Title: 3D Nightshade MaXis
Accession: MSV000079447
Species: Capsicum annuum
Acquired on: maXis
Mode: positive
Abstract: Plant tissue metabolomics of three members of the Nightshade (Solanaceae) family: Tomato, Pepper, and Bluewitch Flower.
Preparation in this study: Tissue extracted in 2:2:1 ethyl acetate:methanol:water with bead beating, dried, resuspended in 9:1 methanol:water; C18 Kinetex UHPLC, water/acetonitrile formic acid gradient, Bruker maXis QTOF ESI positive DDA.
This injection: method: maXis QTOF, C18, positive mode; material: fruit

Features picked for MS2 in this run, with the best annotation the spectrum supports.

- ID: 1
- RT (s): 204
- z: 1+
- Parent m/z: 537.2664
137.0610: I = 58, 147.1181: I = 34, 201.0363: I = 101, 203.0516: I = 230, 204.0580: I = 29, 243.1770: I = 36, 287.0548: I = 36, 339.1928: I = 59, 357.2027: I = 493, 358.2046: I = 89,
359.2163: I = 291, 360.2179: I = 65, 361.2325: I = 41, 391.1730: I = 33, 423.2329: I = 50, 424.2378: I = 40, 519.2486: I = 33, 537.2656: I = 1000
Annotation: Likely formula C26H42O10 ([M+Na]+, ion C26H42NaO10+). Estimated probability 0.92.
Peak formulas, by exact mass: 201.0363: C6H10NaO6+; 203.0516: C6H12NaO6+; 287.0548: C15H11O6+; 339.1928: C20H28NaO3+; 357.2027: C20H30NaO4+; 391.1730: C19H28NaO7+; 423.2329: C21H36NaO7+; 537.2656: C26H42NaO10+ (precursor)

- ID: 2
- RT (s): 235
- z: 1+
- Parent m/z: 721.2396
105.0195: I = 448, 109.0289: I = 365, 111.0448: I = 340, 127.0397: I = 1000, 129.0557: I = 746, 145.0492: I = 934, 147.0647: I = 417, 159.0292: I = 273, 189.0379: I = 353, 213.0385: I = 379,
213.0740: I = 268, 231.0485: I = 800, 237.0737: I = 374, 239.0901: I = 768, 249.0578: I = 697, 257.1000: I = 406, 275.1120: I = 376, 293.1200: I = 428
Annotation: Likely formula C27H44O22 ([M+H]+, ion C27H45O22+). Likely class: Organooxygen compounds. Estimated probability 0.91.
Peak formulas, by exact mass: 109.0289: C6H5O2+; 111.0448: C6H7O2+; 127.0397: C6H7O3+; 145.0492: C6H9O4+; 147.0647: C6H11O4+; 159.0292: C6H7O5+; 213.0385: C9H9O6+; 231.0485: C9H11O7+; 239.0901: C12H15O5+; 275.1120: C12H19O7+

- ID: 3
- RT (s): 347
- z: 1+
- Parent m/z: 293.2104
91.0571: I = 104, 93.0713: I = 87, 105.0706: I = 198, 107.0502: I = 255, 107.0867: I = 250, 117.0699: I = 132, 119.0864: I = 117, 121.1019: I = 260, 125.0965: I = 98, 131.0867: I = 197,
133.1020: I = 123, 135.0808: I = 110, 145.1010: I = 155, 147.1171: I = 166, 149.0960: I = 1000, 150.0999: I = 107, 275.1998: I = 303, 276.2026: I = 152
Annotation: Ion formula C18H29O3+; adduct and structure open. Estimated probability 1.00.
Peak formulas, by exact mass: 105.0706: C8H9+; 117.0699: C9H9+; 119.0864: C9H11+; 121.1019: C9H13+; 125.0965: C8H13O+; 133.1020: C10H13+; 135.0808: C9H11O+; 145.1010: C11H13+; 147.1171: C11H15+; 149.0960: C10H13O+; 275.1998: C18H27O2+ (H2O lost)

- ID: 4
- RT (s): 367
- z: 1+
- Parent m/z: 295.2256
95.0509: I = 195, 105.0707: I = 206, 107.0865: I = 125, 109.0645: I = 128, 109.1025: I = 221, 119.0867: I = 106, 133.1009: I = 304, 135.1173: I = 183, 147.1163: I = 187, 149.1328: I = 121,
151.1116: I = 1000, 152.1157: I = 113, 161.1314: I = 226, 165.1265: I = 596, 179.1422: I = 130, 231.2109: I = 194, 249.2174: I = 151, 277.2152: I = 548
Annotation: Ion formula C18H31O3+; adduct and structure open. Estimated probability 1.00.
Peak formulas, by exact mass: 105.0707: C8H9+; 107.0865: C8H11+; 109.0645: C7H9O+; 133.1009: C10H13+; 135.1173: C10H15+; 147.1163: C11H15+; 149.1328: C11H17+; 151.1116: C10H15O+; 165.1265: C11H17O+; 179.1422: C12H19O+; 231.2109: C17H27+ (CH2O2 + H2O lost); 277.2152: C18H29O2+ (H2O lost)

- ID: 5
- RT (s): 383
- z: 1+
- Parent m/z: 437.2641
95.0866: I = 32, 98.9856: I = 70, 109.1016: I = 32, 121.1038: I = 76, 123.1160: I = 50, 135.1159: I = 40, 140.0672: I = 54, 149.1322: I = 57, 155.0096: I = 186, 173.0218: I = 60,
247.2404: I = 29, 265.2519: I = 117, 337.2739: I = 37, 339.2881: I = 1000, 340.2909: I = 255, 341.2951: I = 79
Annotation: Level 3: C21H41O7P | [M+H]+ | LPA 18:1 or isomer. (lysophosphatidic acid).
Peak formulas, by exact mass: 109.1016: C8H13+; 123.1160: C9H15+; 135.1159: C10H15+; 149.1322: C11H17+; 155.0096: C3H8O5P+; 173.0218: C3H10O6P+; 265.2519: C18H33O+; 339.2881: C21H39O3+ (H3PO4 lost)

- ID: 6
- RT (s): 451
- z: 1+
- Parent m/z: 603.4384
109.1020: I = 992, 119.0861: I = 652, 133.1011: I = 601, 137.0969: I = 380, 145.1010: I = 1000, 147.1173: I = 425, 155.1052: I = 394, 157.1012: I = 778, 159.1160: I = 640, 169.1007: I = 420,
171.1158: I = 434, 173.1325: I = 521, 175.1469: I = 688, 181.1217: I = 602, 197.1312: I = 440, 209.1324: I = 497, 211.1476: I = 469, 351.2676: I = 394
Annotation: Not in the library, but it fragments like Antheraxanthin (CC(C=CC=C(C)C=CC1=C(C)CC(O)CC1(C)C)=CC=CC=C(C)C=CC=C(C)C=CC12OC1(C)CC(O)CC2(C)C) offset by +18.0106 = +H2O. (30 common, 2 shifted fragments) That gives C40H59O4+. The link is tentative.
Peak formulas, by exact mass: 109.1020: C8H13+; 119.0861: C9H11+; 133.1011: C10H13+; 137.0969: C9H13O+; 145.1010: C11H13+; 147.1173: C11H15+; 157.1012: C12H13+; 159.1160: C12H15+; 169.1007: C13H13+; 171.1158: C13H15+; 173.1325: C13H17+; 181.1217: C11H17O2+; 209.1324: C16H17+; 211.1476: C16H19+

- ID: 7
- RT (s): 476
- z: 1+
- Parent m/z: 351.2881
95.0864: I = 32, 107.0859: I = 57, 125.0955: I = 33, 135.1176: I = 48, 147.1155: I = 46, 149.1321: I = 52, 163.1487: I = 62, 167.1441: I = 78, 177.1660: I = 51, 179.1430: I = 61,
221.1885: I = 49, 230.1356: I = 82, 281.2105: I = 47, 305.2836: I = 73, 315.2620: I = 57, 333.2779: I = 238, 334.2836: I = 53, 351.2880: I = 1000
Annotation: Ion formula C22H39O3+; adduct and structure open. Estimated probability 0.95.
Peak formulas, by exact mass: 95.0864: C7H11+; 107.0859: C8H11+; 125.0955: C8H13O+; 135.1176: C10H15+; 149.1321: C11H17+; 163.1487: C12H19+; 167.1441: C11H19O+; 179.1430: C12H19O+; 281.2105: C17H29O3+ (C5H10 lost); 305.2836: C21H37O+ (CH2O2 lost); 333.2779: C22H37O2+ (H2O lost); 351.2880: C22H39O3+ (precursor)

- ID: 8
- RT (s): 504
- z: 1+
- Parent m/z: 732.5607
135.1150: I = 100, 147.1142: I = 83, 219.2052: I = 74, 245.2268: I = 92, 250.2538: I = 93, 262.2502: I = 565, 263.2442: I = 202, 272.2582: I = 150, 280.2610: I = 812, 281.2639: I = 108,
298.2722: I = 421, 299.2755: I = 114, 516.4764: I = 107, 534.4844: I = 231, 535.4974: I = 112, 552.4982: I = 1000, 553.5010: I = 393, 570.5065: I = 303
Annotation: Likely formula C40H77NO10 ([M+H]+, ion C40H78NO10+). Likely class: Sphingolipids. Estimated probability 0.97.
Peak formulas, by exact mass: 245.2268: C18H29+; 250.2538: C17H32N+; 272.2582: C16H34NO2+; 298.2722: C18H36NO2+; 552.4982: C34H66NO4+; 570.5065: C34H68NO5+
